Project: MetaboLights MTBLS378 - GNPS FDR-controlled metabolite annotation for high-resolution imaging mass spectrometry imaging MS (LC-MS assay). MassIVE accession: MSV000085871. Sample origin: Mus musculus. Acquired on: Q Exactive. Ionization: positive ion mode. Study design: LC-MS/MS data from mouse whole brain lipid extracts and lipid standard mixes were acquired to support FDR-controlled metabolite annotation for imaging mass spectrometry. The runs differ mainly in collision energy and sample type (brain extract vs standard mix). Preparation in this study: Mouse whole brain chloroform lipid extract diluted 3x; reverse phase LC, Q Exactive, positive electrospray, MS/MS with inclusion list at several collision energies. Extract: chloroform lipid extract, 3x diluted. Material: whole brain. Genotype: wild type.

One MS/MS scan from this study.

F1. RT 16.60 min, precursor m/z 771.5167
723.449 = 2.6 / 601.510 = 100.0 / 600.507 = 14.9 / 599.500 = 12.9 / 314.277 = 2.8 / 313.274 = 4.5 [C19H37O3+]
Annotation: C42H76O10P+; most likely C42H75O10P as [M+H]+. No structure assigned. Class: Glycerophospholipids.
